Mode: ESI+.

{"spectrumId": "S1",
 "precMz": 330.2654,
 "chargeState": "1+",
 "peaks": [[79.054,999,"C6H7+"],[81.070,555,"C6H9+"],[83.049,353,"C5H7O+"],[91.055,370,"C7H7+"],[93.071,358,"C7H9+"],[95.086,197,"C7H11+"],[96.090,204],[97.102,318,"C7H13+"],[98.984,301],[105.069,295,"C8H9+"],[119.085,205,"C9H11+"],[121.103,215,"C9H13+"],[125.098,204],[131.086,257,"C10H11+ (loss of C8H25NO4)"],[133.102,281,"C10H13+ (loss of C8H23NO4)"],[141.069,151,"C11H9+ (loss of C7H27NO4)"],[155.086,179,"C12H11+ (loss of C6H25NO4)"],[171.103,152,"C9H15O3+ (loss of C9H21NO)"]]}
Annotation: C18H36NO4+; most likely C18H32O4 as [M+NH4]+. No structure assigned. (p = 0.93). tR 186 s.

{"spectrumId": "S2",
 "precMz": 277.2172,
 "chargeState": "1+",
 "peaks": [[79.055,999,"C6H7+ (loss of C12H22O2)"],[81.070,511,"C6H9+ (loss of C12H20O2)"],[83.050,268,"C5H7O+ (loss of C13H22O)"],[91.054,641,"C7H7+ (loss of C11H22O2)"],[93.071,983,"C7H9+ (loss of C11H20O2)"],[95.049,280,"C6H7O+ (loss of C12H22O)"],[97.066,195,"C6H9O+ (loss of C12H20O)"],[105.045,477],[105.070,664,"C8H9+ (loss of C10H20O2)"],[107.087,373,"C8H11+ (loss of C10H18O2)"],[109.101,183,"C8H13+ (loss of C10H16O2)"],[117.069,174,"C9H9+ (loss of C9H20O2)"],[119.085,282,"C9H11+ (loss of C9H18O2)"],[121.100,341,"C9H13+ (loss of C9H16O2)"],[128.061,241],[145.103,362],[154.078,199],[277.219,516,"C18H29O2+ (precursor)"]]}
Annotation: The ion is C18H29O2+. (p = 1.00). tR 186 s.

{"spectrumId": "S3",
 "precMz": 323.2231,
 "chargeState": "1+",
 "peaks": [[79.054,623,"C6H7+"],[81.071,999,"C6H9+"],[82.072,134],[83.049,159,"C5H7O+"],[91.054,480,"C7H7+"],[93.070,364,"C7H9+"],[95.049,150,"C6H7O+"],[95.085,300,"C7H11+"],[105.045,250],[105.070,227,"C8H9+"],[107.049,165,"C7H7O+"],[109.066,260,"C7H9O+"],[117.069,142,"C9H9+"],[119.089,139],[121.064,150,"C8H9O+"],[121.104,177],[129.071,171],[131.086,136,"C10H11+ (loss of C9H20O4)"]]}
Annotation: The ion is C19H31O4+. (p = 1.00). tR 187 s.

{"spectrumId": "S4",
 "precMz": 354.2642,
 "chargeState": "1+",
 "peaks": [[79.055,439,"C6H7+"],[81.069,365,"C6H9+"],[91.054,501,"C7H7+"],[93.070,415,"C7H9+"],[95.085,262,"C7H11+"],[100.114,276],[105.069,240,"C8H9+"],[108.082,205,"C7H10N+"],[143.085,163,"C11H11+"],[150.127,153,"C10H16N+"],[154.122,228,"C9H16NO+"],[163.112,150,"C11H15O+ (loss of C9H21NO3)"],[274.214,167,"C18H28NO+ (loss of C2H8O3)"],[276.230,385,"C18H30NO+ (loss of C2H6O3)"],[277.217,190,"C18H29O2+ (loss of C2H7NO2)"],[294.244,999,"C18H32NO2+ (loss of C2H4O2)"],[295.246,162],[354.266,248,"C20H36NO4+ (precursor)"]]}
Annotation: The ion is C20H36NO4+. (p = 1.00). tR 191 s.

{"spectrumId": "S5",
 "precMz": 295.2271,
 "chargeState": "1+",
 "peaks": [[79.055,884,"C6H7+"],[81.034,264,"C5H5O+"],[81.070,999,"C6H9+"],[83.049,195,"C5H7O+"],[83.086,270,"C6H11+"],[91.054,705,"C7H7+"],[93.069,416,"C7H9+"],[95.049,365,"C6H7O+"],[95.085,356,"C7H11+"],[97.101,215,"C7H13+ (loss of C11H18O3)"],[105.046,350],[105.070,299,"C8H9+ (loss of C10H22O3)"],[121.103,191],[125.097,230,"C8H13O+ (loss of C10H18O2)"],[151.112,324,"C10H15O+ (loss of C8H16O2)"],[163.111,377,"C11H15O+ (loss of C7H16O2)"],[277.216,339,"C18H29O2+ (loss of H2O)"],[293.211,299]]}
Annotation: Tentative composition C18H31O3+. (p = 0.80). tR 187 s.

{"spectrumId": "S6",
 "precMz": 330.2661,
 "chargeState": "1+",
 "peaks": [[79.056,746,"C6H7+"],[81.034,176,"C5H5O+"],[81.071,999,"C6H9+"],[83.051,179],[83.086,397,"C6H11+"],[91.055,386,"C7H7+"],[95.050,182,"C6H7O+"],[95.085,282,"C7H11+"],[97.101,351,"C7H13+"],[105.048,290],[105.069,383,"C8H9+"],[107.085,400,"C8H11+"],[119.086,279,"C9H11+"],[121.099,233],[125.096,182,"C8H13O+"],[129.072,239],[131.085,321,"C10H11+ (loss of C8H25NO4)"],[277.218,188,"C18H29O2+ (loss of 2 H2O + NH3)"]]}
Annotation: C18H36NO4+; most likely C18H32O4 as [M+NH4]+. No structure assigned. (p = 0.95). tR 187 s.

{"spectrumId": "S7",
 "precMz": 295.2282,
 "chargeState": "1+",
 "peaks": [[79.054,986,"C6H7+"],[81.034,236,"C5H5O+"],[81.071,999,"C6H9+"],[83.085,390,"C6H11+"],[91.054,575,"C7H7+"],[93.071,446,"C7H9+"],[95.050,300,"C6H7O+"],[95.086,257,"C7H11+"],[105.045,397],[105.069,262,"C8H9+ (loss of C10H22O3)"],[107.087,238],[119.085,194,"C9H11+ (loss of C9H20O3)"],[125.097,294,"C8H13O+ (loss of C10H18O2)"],[133.100,142,"C10H13+ (loss of C8H18O3)"],[151.112,488,"C10H15O+ (loss of C8H16O2)"],[163.112,236,"C11H15O+ (loss of C7H16O2)"],[277.216,463,"C18H29O2+ (loss of H2O)"],[293.214,339]]}
Annotation: Tentative composition C18H31O3+. (p = 0.80). tR 186 s.

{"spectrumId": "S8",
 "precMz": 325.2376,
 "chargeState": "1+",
 "peaks": [[79.054,900,"C6H7+"],[81.070,680,"C6H9+"],[83.051,242],[91.054,799,"C7H7+"],[93.070,704,"C7H9+"],[95.050,382,"C6H7O+"],[95.086,999,"C7H11+"],[105.047,192],[105.071,197,"C8H9+"],[109.102,285,"C8H13+"],[117.070,270,"C9H9+"],[119.086,223,"C9H11+"],[121.101,308,"C9H13+"],[137.097,334,"C9H13O+ (loss of C10H20O3)"],[177.130,213],[293.214,204],[307.227,350,"C19H31O3+ (loss of H2O)"],[325.239,190,"C19H33O4+ (precursor)"]]}
Annotation: The ion is C19H33O4+. (p = 1.00). tR 191 s.

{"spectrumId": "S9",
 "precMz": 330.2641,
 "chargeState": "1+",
 "peaks": [[77.038,124,"C6H5+"],[79.054,999,"C6H7+"],[81.071,723,"C6H9+"],[83.049,278,"C5H7O+"],[83.084,158,"C6H11+"],[91.054,683,"C7H7+"],[93.070,578,"C7H9+"],[95.049,112,"C6H7O+"],[95.086,400,"C7H11+"],[105.045,255],[105.071,418,"C8H9+"],[107.085,175,"C8H11+"],[117.071,223,"C9H9+"],[119.085,241,"C9H11+"],[173.118,101,"C9H17O3+ (loss of C9H19NO)"],[259.210,102],[277.217,186,"C18H29O2+ (loss of 2 H2O + NH3)"],[295.226,214,"C18H31O3+ (loss of H2O + NH3)"]]}
Annotation: C18H36NO4+; most likely C18H32O4 as [M+NH4]+. No structure assigned. (p = 0.96). tR 191 s.

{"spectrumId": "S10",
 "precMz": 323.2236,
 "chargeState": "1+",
 "peaks": [[79.054,788,"C6H7+"],[81.034,171,"C5H5O+"],[81.070,999,"C6H9+"],[91.056,277],[93.069,180,"C7H9+"],[95.050,157,"C6H7O+"],[95.086,182,"C7H11+"],[105.044,187],[105.070,170,"C8H9+"],[107.048,121,"C7H7O+"],[107.084,91,"C8H11+"],[109.066,194,"C7H9O+"],[123.081,95,"C8H11O+"],[131.087,124],[133.102,103,"C10H13+ (loss of C9H18O4)"],[147.083,81],[159.118,77,"C12H15+ (loss of C7H16O4)"],[323.222,179,"C19H31O4+ (precursor)"]]}
Annotation: The ion is C19H31O4+. (p = 1.00). tR 185 s.

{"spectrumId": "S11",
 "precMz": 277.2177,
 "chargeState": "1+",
 "peaks": [[77.038,173,"C6H5+"],[79.053,683,"C6H7+ (loss of C12H22O2)"],[81.070,860,"C6H9+ (loss of C12H20O2)"],[83.086,225,"C6H11+ (loss of C12H18O2)"],[91.056,999,"C7H7+ (loss of C11H22O2)"],[93.070,853,"C7H9+ (loss of C11H20O2)"],[95.048,272,"C6H7O+ (loss of C12H22O)"],[95.086,419,"C7H11+ (loss of C11H18O2)"],[105.045,477],[105.071,471,"C8H9+ (loss of C10H20O2)"],[107.051,235],[107.088,411],[117.070,163,"C9H9+ (loss of C9H20O2)"],[119.085,409,"C9H11+ (loss of C9H18O2)"],[121.103,371],[129.069,182,"C10H9+ (loss of C8H20O2)"],[130.077,163],[131.087,305]]}
Annotation: The ion is C18H29O2+. (p = 1.00). tR 186 s.

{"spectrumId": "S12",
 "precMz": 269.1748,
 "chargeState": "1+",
 "peaks": [[79.054,999,"C6H7+ (loss of C9H18O4)"],[81.070,848,"C6H9+ (loss of C9H16O4)"],[83.051,300],[91.054,926,"C7H7+ (loss of C8H18O4)"],[93.069,970,"C7H9+ (loss of C8H16O4)"],[95.049,242,"C6H7O+ (loss of C9H18O3)"],[95.085,227,"C7H11+ (loss of C8H14O4)"],[105.046,422],[105.070,414,"C8H9+ (loss of C7H16O4)"],[107.083,320],[117.072,297],[120.090,163],[123.078,213],[123.116,277,"C9H15+ (loss of C6H10O4)"],[131.086,451,"C10H11+ (loss of C5H14O4)"],[161.134,256],[195.136,172,"C12H19O2+ (loss of C3H6O2)"],[269.175,527,"C15H25O4+ (precursor)"]]}
Annotation: The ion is C15H25O4+. (p = 0.92). tR 184 s.

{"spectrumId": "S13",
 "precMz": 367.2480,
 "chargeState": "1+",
 "peaks": [[79.055,828,"C6H7+"],[81.034,242,"C5H5O+"],[81.071,999,"C6H9+"],[83.049,206,"C5H7O+"],[85.029,396],[91.054,689,"C7H7+"],[93.069,430,"C7H9+"],[95.049,331,"C6H7O+"],[95.085,617,"C7H11+"],[105.070,350,"C8H9+"],[107.049,327,"C7H7O+"],[107.086,205,"C8H11+"],[119.084,284,"C9H11+"],[129.070,214,"C10H9+"],[131.083,241],[293.211,294,"C18H29O3+ (loss of C3H6O2)"],[365.232,664],[367.245,752,"C21H35O5+ (precursor)"]]}
Annotation: Level 3: related to the [M+H-H2O]+ ion of 15(S)-15-methyl Prostaglandin E1, CCCCCC(C)(O)C=CC1C(O)CC(=O)C1CCCCCCC(=O)O, with +O (+15.9949 Da). Ion formula C21H35O5+. The scaffold is a hypothesis. tR 188 s.

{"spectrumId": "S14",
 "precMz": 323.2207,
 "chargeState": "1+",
 "peaks": [[79.054,557,"C6H7+"],[81.033,181,"C5H5O+"],[81.069,999,"C6H9+"],[83.085,81,"C6H11+"],[91.054,180,"C7H7+"],[93.070,164,"C7H9+"],[95.049,147,"C6H7O+"],[95.084,201,"C7H11+"],[105.044,108],[105.070,72,"C8H9+"],[107.084,69,"C8H11+"],[109.065,128,"C7H9O+"],[109.101,58,"C8H13+"],[117.069,109,"C9H9+"],[121.064,59,"C8H9O+"],[121.103,87],[159.117,62,"C12H15+ (loss of C7H16O4)"],[305.211,68,"C19H29O3+ (loss of H2O)"]]}
Annotation: The ion is C19H31O4+. (p = 1.00). tR 183 s.

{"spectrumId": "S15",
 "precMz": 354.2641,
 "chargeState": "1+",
 "peaks": [[79.054,317,"C6H7+"],[81.035,125,"C5H5O+"],[81.069,279,"C6H9+"],[82.066,123,"C5H8N+"],[91.054,256,"C7H7+"],[93.071,269,"C7H9+"],[95.084,130],[105.071,135,"C8H9+"],[107.087,121,"C8H11+"],[119.085,103,"C9H11+"],[121.101,123,"C9H13+"],[154.123,111,"C9H16NO+"],[274.215,240,"C18H28NO+ (loss of C2H8O3)"],[276.231,177,"C18H30NO+ (loss of C2H6O3)"],[292.228,115,"C18H30NO2+ (loss of C2H6O2)"],[294.244,999,"C18H32NO2+ (loss of C2H4O2)"],[295.247,127],[354.260,100,"C20H36NO4+ (precursor)"]]}
Annotation: The ion is C20H36NO4+. (p = 1.00). tR 190 s.

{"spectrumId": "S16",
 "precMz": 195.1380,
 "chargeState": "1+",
 "peaks": [[79.054,850,"C6H7+ (loss of C6H12O2)"],[81.071,999,"C6H9+ (loss of C6H10O2)"],[82.074,162],[83.049,297,"C5H7O+ (loss of C7H12O)"],[85.064,121,"C5H9O+ (loss of C7H10O)"],[91.053,336,"C7H7+ (loss of C5H12O2)"],[92.060,303],[93.068,195],[105.043,487],[106.047,124],[123.050,140],[125.065,124],[131.085,154,"C10H11+ (loss of C2H8O2)"],[133.097,157],[135.044,184],[135.120,127],[159.114,124],[195.138,124,"C12H19O2+ (precursor)"]]}
Annotation: The ion is C12H19O2+. (p = 1.00). tR 191 s.
Possible structures for C12H18O2 [M+H]+ (probability): 0.10 Sedanolide, CCCCC1OC(=O)C2=CCCCC21; 0.90 none of these

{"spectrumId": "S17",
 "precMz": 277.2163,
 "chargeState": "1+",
 "peaks": [[79.054,840,"C6H7+ (loss of C12H22O2)"],[81.033,282,"C5H5O+ (loss of C13H24O)"],[81.070,834,"C6H9+ (loss of C12H20O2)"],[83.050,187,"C5H7O+ (loss of C13H22O)"],[91.054,999,"C7H7+ (loss of C11H22O2)"],[93.068,379,"C7H9+ (loss of C11H20O2)"],[95.049,282,"C6H7O+ (loss of C12H22O)"],[95.085,367,"C7H11+ (loss of C11H18O2)"],[105.046,620],[105.068,526,"C8H9+ (loss of C10H20O2)"],[107.053,324],[107.087,465,"C8H11+ (loss of C10H18O2)"],[109.102,385,"C8H13+ (loss of C10H16O2)"],[119.083,226],[121.106,165],[128.061,163],[131.086,252,"C10H11+ (loss of C8H18O2)"],[277.215,191,"C18H29O2+ (precursor)"]]}
Annotation: The ion is C18H29O2+. (p = 1.00). tR 188 s.

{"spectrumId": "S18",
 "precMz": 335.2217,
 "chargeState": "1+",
 "peaks": [[79.054,606,"C6H7+"],[81.070,246,"C6H9+"],[91.054,999,"C7H7+"],[93.070,452,"C7H9+"],[95.051,217],[95.086,212,"C7H11+"],[105.044,398],[105.070,334,"C8H9+"],[107.049,359,"C7H7O+"],[117.069,195,"C9H9+"],[119.051,192],[119.086,332,"C9H11+"],[129.070,244,"C10H9+"],[131.085,199,"C10H11+"],[135.086,219],[141.071,183,"C11H9+ (loss of C9H22O4)"],[145.102,280,"C11H13+ (loss of C9H18O4)"],[335.223,633,"C20H31O4+ (precursor)"]]}
Annotation: The ion is C20H31O4+. (p = 1.00). tR 187 s.

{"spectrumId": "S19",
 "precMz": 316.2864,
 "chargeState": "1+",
 "peaks": [[79.055,806,"C6H7+"],[80.055,173],[81.070,999,"C6H9+"],[91.055,375,"C7H7+"],[93.069,337,"C7H9+"],[95.087,500,"C7H11+"],[103.056,152,"C8H7+"],[105.045,417],[105.070,175,"C8H9+"],[107.087,337,"C8H11+"],[109.101,461,"C8H13+"],[117.069,299,"C9H9+ (loss of C9H29NO3)"],[119.089,189],[121.105,156],[161.133,170,"C12H17+ (loss of C6H21NO3)"],[263.235,179,"C18H31O+ (loss of 2 H2O + NH3)"],[279.234,203],[298.271,170,"C18H36NO2+ (loss of H2O)"]]}
Annotation: The ion is C18H38NO3+. (p = 0.99). tR 187 s.

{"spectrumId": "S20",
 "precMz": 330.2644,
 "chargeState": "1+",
 "peaks": [[79.055,999,"C6H7+"],[81.070,537,"C6H9+"],[83.048,223,"C5H7O+"],[83.085,287,"C6H11+"],[91.055,595,"C7H7+"],[93.070,440,"C7H9+"],[95.085,403,"C7H11+"],[97.101,200,"C7H13+"],[105.044,231],[105.070,463,"C8H9+"],[107.086,169,"C8H11+"],[119.087,186,"C9H11+"],[125.094,166],[131.086,204,"C10H11+ (loss of C8H25NO4)"],[143.084,135,"C11H11+ (loss of C7H25NO4)"],[145.103,119,"C11H13+ (loss of C7H23NO4)"],[277.215,208,"C18H29O2+ (loss of 2 H2O + NH3)"],[295.223,248]]}
Annotation: C18H36NO4+; most likely C18H32O4 as [M+NH4]+. No structure assigned. (p = 0.96). tR 190 s.

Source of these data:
Organism or sample type: Mus musculus
Mass spectrometer: maXis
Preparation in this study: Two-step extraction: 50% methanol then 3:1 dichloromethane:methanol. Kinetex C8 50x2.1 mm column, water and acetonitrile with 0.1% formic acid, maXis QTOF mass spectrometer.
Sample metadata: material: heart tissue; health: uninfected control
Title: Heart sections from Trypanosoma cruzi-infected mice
Tags: Trypanosoma cruzi, Chagas disease, heart sections, cell culture, parasite, acute
